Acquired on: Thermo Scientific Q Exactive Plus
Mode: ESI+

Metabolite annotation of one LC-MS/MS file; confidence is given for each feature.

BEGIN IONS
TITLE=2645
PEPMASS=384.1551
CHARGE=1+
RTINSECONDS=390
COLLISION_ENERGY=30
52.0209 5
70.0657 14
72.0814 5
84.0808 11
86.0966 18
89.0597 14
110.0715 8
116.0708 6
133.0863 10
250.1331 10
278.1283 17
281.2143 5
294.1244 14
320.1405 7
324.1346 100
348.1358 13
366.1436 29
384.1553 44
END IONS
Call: Tentative composition C20H22N3O5+. Estimated probability 0.79.
Fragment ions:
70.0657: C4H8N+
72.0814: C4H10N+
84.0808: C5H10N+
86.0966: C5H12N+
110.0715: C5H8N3+
116.0708: C5H10NO2+
250.1331: C16H16N3+
278.1283: C17H16N3O+
294.1244: C17H16N3O2+
320.1405: C19H18N3O2+
324.1346: C18H18N3O3+
348.1358: C20H18N3O3+
366.1436: C20H20N3O4+
384.1553: C20H22N3O5+ precursor

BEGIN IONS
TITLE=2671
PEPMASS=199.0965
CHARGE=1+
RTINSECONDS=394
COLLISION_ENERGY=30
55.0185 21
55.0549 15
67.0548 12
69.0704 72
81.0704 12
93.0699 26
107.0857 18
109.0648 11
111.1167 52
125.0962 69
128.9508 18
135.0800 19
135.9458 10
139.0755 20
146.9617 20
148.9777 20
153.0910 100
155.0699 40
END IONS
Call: Likely formula C10H14O4 ([M+H]+, ion C10H15O4+). Estimated probability 0.82.
Structure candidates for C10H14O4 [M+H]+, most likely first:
bis(but-2-enyl), CC=CCOC(=O)C(=O)OCC=CC (9%)
bis(prop-2-enyl) butanedioate, C=CCOC(=O)CCC(=O)OCC=C (4%)
other (87%)
Fragment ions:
55.0185: C3H3O+
55.0549: C4H7+
67.0548: C5H7+
69.0704: C5H9+
81.0704: C6H9+
93.0699: C7H9+
107.0857: C8H11+
109.0648: C7H9O+
111.1167: C8H15+
125.0962: C8H13O+
135.0800: C9H11O+
139.0755: C8H11O2+
153.0910: C9H13O2+
155.0699: C8H11O3+

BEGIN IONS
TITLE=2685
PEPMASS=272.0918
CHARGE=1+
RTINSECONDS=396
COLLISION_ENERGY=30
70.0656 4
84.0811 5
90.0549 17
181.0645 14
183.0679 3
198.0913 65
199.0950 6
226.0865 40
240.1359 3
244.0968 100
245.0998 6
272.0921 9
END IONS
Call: The ion is C15H14NO4+. Class: Carboxylic acids and derivatives. Estimated probability 0.99.
Structure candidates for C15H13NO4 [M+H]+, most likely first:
O=Cc1ccc2n1C(Cc1ccc(O)cc1)C(=O)OC2 (12%)
other (88%)
Fragment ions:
90.0549: C3H8NO2+
181.0645: C13H9O+
198.0913: C13H12NO+
226.0865: C14H12NO2+
244.0968: C14H14NO3+
272.0921: C15H14NO4+ precursor

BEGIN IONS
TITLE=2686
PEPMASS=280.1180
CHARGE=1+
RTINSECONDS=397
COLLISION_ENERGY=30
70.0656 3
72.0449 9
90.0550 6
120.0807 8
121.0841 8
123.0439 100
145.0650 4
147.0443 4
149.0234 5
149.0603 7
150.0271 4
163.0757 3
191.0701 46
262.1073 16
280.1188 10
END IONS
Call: The ion is C14H18NO5+. Estimated probability 0.97.
Fragment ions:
72.0449: C3H6NO+
90.0550: C3H8NO2+
120.0807: C8H10N+
123.0439: C7H7O2+
145.0650: C10H9O+
147.0443: C9H7O2+
149.0234: C8H5O3+
149.0603: C9H9O2+
191.0701: C11H11O3+
262.1073: C14H16NO4+
280.1188: C14H18NO5+ precursor

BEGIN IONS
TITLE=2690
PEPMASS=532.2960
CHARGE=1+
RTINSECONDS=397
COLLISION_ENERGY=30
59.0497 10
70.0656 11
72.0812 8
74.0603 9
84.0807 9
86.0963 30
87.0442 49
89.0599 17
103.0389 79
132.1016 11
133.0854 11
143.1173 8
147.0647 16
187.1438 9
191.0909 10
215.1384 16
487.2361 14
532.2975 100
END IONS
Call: The ion is C22H46NO13+. Estimated probability 0.93.
Fragment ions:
59.0497: C3H7O+
87.0442: C4H7O2+
89.0599: C4H9O2+
103.0389: C4H7O3+
147.0647: C6H11O4+
191.0909: C8H15O5+
532.2975: C22H46NO13+ precursor

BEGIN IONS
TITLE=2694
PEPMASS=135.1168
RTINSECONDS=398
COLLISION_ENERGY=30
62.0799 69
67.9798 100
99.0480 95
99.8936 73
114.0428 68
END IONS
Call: Not annotated.

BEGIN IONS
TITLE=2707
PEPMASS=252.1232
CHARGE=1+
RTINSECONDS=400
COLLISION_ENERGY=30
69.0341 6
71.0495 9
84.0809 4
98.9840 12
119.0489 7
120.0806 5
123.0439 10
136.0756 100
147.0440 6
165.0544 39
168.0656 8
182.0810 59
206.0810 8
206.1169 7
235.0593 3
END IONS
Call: Tyr-C4:0, C13H17NO4, [M+H]+, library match (level 2). SMILES CCCC(=O)NC(Cc1ccc(O)cc1)C(=O)O.
Fragment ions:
71.0495: C4H7O+
119.0489: C8H7O+
123.0439: C7H7O2+
136.0756: C8H10NO+ tyrosine immonium
147.0440: C9H7O2+
165.0544: C9H9O3+
182.0810: C9H12NO3+
206.1169: C12H16NO2+

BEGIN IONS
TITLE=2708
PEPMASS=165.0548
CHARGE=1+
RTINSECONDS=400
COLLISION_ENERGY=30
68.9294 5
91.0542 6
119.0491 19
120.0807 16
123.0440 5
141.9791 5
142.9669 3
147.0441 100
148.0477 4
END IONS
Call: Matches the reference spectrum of p-coumaric acid. Formula C9H8O3, ion [M+H]+, structure O=C(O)C=Cc1ccc(O)cc1. The spectrum does not separate it from 3-hydroxycinnamic acid (O=C(O)C=Cc1cccc(O)c1). Co-elutes with 2707, which gives this ion as a fragment: possibly formed in the source.
Fragment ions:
91.0542: C7H7+
119.0491: C8H7O+
123.0440: C7H7O2+
147.0441: C9H7O2+

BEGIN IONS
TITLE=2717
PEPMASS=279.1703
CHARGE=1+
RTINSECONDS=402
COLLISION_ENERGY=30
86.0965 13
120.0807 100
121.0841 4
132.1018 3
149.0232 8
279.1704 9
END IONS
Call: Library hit: H-Phe-Leu-OH; C15H22N2O3; [M+H]+; CC(C)CC(NC(=O)C(N)Cc1ccccc1)C(=O)O. Ambiguous: Phenylalanylisoleucine (CCC(C)C(NC(=O)C(N)Cc1ccccc1)C(=O)O) fits too.
Fragment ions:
86.0965: C5H12N+
120.0807: C8H10N+
132.1018: C6H14NO2+
279.1704: C15H23N2O3+ precursor

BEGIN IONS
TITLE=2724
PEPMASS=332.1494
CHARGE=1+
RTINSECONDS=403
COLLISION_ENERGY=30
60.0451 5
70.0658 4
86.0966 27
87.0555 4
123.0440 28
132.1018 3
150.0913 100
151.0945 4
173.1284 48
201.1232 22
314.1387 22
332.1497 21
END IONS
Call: Likely formula C18H21NO5 ([M+H]+, ion C18H22NO5+). Estimated probability 0.91.
Fragment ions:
60.0451: C2H6NO+
86.0966: C5H12N+
123.0440: C7H7O2+
150.0913: C9H12NO+
314.1387: C18H20NO4+
332.1497: C18H22NO5+ precursor

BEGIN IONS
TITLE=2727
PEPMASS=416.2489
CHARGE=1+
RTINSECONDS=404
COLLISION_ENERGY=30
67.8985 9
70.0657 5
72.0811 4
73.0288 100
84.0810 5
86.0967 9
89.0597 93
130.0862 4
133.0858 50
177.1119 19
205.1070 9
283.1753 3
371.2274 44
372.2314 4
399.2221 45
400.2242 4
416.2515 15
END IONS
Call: Likely formula C17H34O10 ([M+NH4]+, ion C17H38NO10+). Estimated probability 0.90.
Structure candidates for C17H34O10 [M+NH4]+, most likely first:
O=COCCOCCOCCOCCOCCOCCOCCOCCO (in silico) (13%)
O=C(O)CCOCCOCCOCCOCCOCCOCCOCCO (6%)
COC(=O)COCCOCCOCCOCCOCCOCCOCCO (3%)
other (78%)
Fragment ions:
73.0288: C3H5O2+
89.0597: C4H9O2+
177.1119: C8H17O4+
205.1070: C9H17O5+
371.2274: C16H35O9+
399.2221: C17H35O10+
416.2515: C17H38NO10+ precursor

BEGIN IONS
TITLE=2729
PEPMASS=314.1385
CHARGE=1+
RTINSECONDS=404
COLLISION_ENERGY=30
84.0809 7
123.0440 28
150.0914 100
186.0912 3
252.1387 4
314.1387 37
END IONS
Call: The ion is C18H20NO4+. Estimated probability 0.99.
Fragment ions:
84.0809: C5H10N+
123.0440: C7H7O2+
150.0914: C9H12NO+
314.1387: C18H20NO4+ precursor

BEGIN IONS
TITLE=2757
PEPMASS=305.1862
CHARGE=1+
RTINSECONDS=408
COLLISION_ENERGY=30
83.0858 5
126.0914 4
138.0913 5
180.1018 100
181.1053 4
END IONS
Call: Formula C17H24N2O3 ([M+H]+), rings plus double bonds: 7. No structure assigned.
Fragment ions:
83.0858: C6H11+
126.0914: C7H12NO+
138.0913: C8H12NO+
180.1018: C10H14NO2+

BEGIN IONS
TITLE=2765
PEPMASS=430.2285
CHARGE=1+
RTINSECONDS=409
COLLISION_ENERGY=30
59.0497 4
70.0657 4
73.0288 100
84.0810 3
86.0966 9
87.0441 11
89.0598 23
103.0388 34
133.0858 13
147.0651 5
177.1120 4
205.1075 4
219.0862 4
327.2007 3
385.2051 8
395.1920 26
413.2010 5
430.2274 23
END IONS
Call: Tentative composition C17H36NO11+. Class: Carboxylic acids and derivatives. Estimated probability 0.73.
Fragment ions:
59.0497: C3H7O+
73.0288: C3H5O2+
87.0441: C4H7O2+
89.0598: C4H9O2+
103.0388: C4H7O3+
147.0651: C6H11O4+
205.1075: C9H17O5+
219.0862: C9H15O6+
385.2051: C16H33O10+
395.1920: C17H31O10+
413.2010: C17H33O11+
430.2274: C17H36NO11+ precursor

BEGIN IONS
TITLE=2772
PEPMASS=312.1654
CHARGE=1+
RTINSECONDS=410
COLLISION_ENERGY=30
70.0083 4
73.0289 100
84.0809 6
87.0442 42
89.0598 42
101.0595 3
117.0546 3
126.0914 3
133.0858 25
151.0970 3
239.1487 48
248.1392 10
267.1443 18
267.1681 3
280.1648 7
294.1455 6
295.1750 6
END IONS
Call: The ion is C12H26NO8+. Estimated probability 0.97.
Fragment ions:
73.0289: C3H5O2+
87.0442: C4H7O2+
89.0598: C4H9O2+
239.1487: C10H23O6+
267.1443: C11H23O7+

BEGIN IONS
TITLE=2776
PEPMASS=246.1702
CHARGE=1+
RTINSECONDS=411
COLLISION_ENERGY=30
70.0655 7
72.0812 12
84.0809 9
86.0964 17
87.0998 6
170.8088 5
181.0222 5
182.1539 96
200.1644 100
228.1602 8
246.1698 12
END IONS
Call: The ion is C12H24NO4+. Class: Carboxylic acids and derivatives. Estimated probability 1.00.
Fragment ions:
70.0655: C4H8N+
72.0812: C4H10N+
84.0809: C5H10N+
86.0964: C5H12N+
182.1539: C11H20NO+
200.1644: C11H22NO2+
228.1602: C12H22NO3+
246.1698: C12H24NO4+ precursor

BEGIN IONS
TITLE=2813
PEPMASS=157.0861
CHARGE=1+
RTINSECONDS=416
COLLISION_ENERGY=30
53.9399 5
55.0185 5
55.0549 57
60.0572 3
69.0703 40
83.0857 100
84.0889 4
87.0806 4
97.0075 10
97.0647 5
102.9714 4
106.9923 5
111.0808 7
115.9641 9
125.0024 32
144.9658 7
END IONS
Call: The ion is C8H13O3+. Estimated probability 1.00.
Fragment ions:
55.0185: C3H3O+
55.0549: C4H7+
69.0703: C5H9+
83.0857: C6H11+
87.0806: C5H11O+
97.0647: C6H9O+
111.0808: C7H11O+

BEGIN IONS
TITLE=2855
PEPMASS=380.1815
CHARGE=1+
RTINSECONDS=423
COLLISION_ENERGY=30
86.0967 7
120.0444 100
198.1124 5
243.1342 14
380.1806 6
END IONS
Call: Likely formula C18H25N3O6 ([M+H]+, ion C18H26N3O6+). Estimated probability 0.98.
Structure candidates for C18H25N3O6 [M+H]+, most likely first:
CC(C)CC(NC(=O)CCC(NC(=O)c1ccc(N)cc1)C(=O)O)C(=O)O (in silico) (11%)
CCC(C)C(NC(=O)CCC(NC(=O)c1ccc(N)cc1)C(=O)O)C(=O)O (in silico) (6%)
other (83%)
Fragment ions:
86.0967: C5H12N+
120.0444: C7H6NO+
198.1124: C10H16NO3+
243.1342: C11H19N2O4+
380.1806: C18H26N3O6+ precursor

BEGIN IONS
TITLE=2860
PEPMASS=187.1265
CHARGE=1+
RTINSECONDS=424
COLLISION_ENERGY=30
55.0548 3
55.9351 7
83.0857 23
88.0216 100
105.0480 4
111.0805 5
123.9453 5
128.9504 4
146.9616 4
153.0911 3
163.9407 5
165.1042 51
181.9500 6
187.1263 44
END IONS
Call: No confident match or formula.

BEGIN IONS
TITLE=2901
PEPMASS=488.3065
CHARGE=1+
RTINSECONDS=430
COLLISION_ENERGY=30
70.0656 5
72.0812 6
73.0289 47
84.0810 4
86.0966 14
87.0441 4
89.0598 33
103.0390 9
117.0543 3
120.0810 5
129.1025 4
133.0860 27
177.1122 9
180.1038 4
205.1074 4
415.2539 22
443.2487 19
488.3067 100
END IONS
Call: The ion is C21H46NO11+. Estimated probability 0.96.
Fragment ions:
73.0289: C3H5O2+
87.0441: C4H7O2+
89.0598: C4H9O2+
103.0390: C4H7O3+
117.0543: C5H9O3+
177.1122: C8H17O4+
205.1074: C9H17O5+
415.2539: C18H39O10+
443.2487: C19H39O11+
488.3067: C21H46NO11+ precursor

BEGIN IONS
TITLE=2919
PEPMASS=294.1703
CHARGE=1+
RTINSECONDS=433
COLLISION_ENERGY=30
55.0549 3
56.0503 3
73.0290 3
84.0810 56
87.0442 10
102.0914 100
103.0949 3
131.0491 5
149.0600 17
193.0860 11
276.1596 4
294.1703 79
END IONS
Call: The ion is C16H24NO4+. Estimated probability 1.00.
Fragment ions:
84.0810: C5H10N+
87.0442: C4H7O2+
102.0914: C5H12NO+
131.0491: C9H7O+
149.0600: C9H9O2+
193.0860: C11H13O3+
276.1596: C16H22NO3+
294.1703: C16H24NO4+ precursor

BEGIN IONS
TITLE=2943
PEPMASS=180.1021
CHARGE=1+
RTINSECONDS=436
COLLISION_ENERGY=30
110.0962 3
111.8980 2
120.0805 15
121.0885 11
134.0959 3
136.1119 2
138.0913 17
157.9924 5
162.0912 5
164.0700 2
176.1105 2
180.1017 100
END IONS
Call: The ion is C10H14NO2+. Possibly formed in the source. Estimated probability 0.99.
Fragment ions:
110.0962: C7H12N+
120.0805: C8H10N+
121.0885: C8H11N+•
134.0959: C9H12N+
136.1119: C9H14N+
138.0913: C8H12NO+
162.0912: C10H12NO+
164.0700: C9H10NO2+
180.1017: C10H14NO2+ precursor

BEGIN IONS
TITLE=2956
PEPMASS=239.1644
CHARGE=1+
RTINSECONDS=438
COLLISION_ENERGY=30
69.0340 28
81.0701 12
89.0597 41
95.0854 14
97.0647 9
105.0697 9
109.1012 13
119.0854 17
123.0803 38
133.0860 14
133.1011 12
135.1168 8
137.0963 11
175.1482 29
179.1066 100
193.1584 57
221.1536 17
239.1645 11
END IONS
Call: Likely formula C14H22O3 ([M+H]+, ion C14H23O3+). Estimated probability 0.92.
Fragment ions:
69.0340: C4H5O+
81.0701: C6H9+
95.0854: C7H11+
97.0647: C6H9O+
105.0697: C8H9+
109.1012: C8H13+
119.0854: C9H11+
123.0803: C8H11O+
135.1168: C10H15+
137.0963: C9H13O+
175.1482: C13H19+
179.1066: C11H15O2+
193.1584: C13H21O+
221.1536: C14H21O2+
239.1645: C14H23O3+ precursor

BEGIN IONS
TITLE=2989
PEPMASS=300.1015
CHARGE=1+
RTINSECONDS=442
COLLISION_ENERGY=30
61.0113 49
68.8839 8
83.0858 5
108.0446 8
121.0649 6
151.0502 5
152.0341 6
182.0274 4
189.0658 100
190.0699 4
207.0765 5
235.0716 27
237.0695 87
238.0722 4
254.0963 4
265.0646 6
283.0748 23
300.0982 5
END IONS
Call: The ion is C12H18N3O4S+. Estimated probability 0.99.
Fragment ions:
61.0113: C2H5S+
83.0858: C6H11+
108.0446: C6H6NO+
121.0649: C8H9O+
151.0502: C7H7N2O2+
152.0341: C7H6NO3+
182.0274: C8H8NO2S+
189.0658: C10H9N2O2+
207.0765: C10H11N2O3+
235.0716: C11H11N2O4+
237.0695: C11H13N2O2S+
265.0646: C12H13N2O3S+
283.0748: C12H15N2O4S+
300.0982: C12H18N3O4S+ precursor

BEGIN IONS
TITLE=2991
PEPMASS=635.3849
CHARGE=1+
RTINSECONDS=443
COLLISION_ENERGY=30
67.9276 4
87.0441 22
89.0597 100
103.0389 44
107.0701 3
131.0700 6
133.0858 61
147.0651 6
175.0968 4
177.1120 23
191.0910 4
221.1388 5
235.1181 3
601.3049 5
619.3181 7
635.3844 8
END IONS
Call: The ion is C28H59O15+. Estimated probability 1.00.
Fragment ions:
87.0441: C4H7O2+
89.0597: C4H9O2+
103.0389: C4H7O3+
131.0700: C6H11O3+
147.0651: C6H11O4+
177.1120: C8H17O4+
221.1388: C10H21O5+
635.3844: C28H59O15+ precursor

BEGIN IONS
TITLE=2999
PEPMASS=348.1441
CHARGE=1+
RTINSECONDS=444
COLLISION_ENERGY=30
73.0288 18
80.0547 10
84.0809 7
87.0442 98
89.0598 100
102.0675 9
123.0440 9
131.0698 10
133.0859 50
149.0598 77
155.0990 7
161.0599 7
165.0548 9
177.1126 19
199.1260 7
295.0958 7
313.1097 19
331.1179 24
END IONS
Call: Likely formula C18H18O6 ([M+NH4]+, ion C18H22NO6+). Estimated probability 0.96.
Structure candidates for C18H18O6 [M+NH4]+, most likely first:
3,4-bis[(3,4-dihydroxyphenyl)methyl]oxolan-2-one, O=C1OCC(Cc2ccc(O)c(O)c2)C1Cc1ccc(O)c(O)c1 (8%)
O=C1OCC(Cc2ccc(O)c(O)c2)C1Cc1cc(O)cc(O)c1 (in silico) (6%)
other (86%)
Fragment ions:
73.0288: C3H5O2+
87.0442: C4H7O2+
89.0598: C4H9O2+
123.0440: C7H7O2+
131.0698: C6H11O3+
149.0598: C9H9O2+
161.0599: C10H9O2+
165.0548: C9H9O3+
177.1126: C8H17O4+
295.0958: C18H15O4+
331.1179: C18H19O6+

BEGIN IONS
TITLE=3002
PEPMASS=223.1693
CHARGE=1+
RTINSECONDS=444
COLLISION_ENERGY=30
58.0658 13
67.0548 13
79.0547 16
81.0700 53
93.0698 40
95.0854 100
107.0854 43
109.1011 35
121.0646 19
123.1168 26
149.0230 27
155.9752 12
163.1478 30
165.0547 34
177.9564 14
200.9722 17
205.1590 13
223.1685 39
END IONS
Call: The ion is C14H23O2+. Estimated probability 0.99.
Fragment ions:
67.0548: C5H7+
79.0547: C6H7+
81.0700: C6H9+
93.0698: C7H9+
95.0854: C7H11+
107.0854: C8H11+
109.1011: C8H13+
121.0646: C8H9O+
123.1168: C9H15+
163.1478: C12H19+
205.1590: C14H21O+
223.1685: C14H23O2+ precursor

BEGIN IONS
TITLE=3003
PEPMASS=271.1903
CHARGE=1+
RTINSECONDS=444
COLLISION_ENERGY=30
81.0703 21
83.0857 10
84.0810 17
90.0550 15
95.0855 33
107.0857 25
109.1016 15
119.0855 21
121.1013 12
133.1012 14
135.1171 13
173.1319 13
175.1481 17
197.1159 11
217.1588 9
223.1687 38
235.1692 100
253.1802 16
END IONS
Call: Formula C15H26O4 ([M+H]+), rings plus double bonds: 3. No structure assigned.
Fragment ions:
81.0703: C6H9+
83.0857: C6H11+
95.0855: C7H11+
107.0857: C8H11+
109.1016: C8H13+
119.0855: C9H11+
121.1013: C9H13+
135.1171: C10H15+
173.1319: C13H17+
175.1481: C13H19+
217.1588: C15H21O+
223.1687: C14H23O2+
235.1692: C15H23O2+
253.1802: C15H25O3+

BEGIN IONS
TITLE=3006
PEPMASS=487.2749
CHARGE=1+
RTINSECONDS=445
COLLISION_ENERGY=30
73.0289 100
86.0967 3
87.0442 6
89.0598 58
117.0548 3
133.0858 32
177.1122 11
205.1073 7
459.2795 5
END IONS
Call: Tentative composition C21H43O12+. Estimated probability 0.54.
Fragment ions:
73.0289: C3H5O2+
87.0442: C4H7O2+
89.0598: C4H9O2+
177.1122: C8H17O4+
205.1073: C9H17O5+
459.2795: C20H43O11+
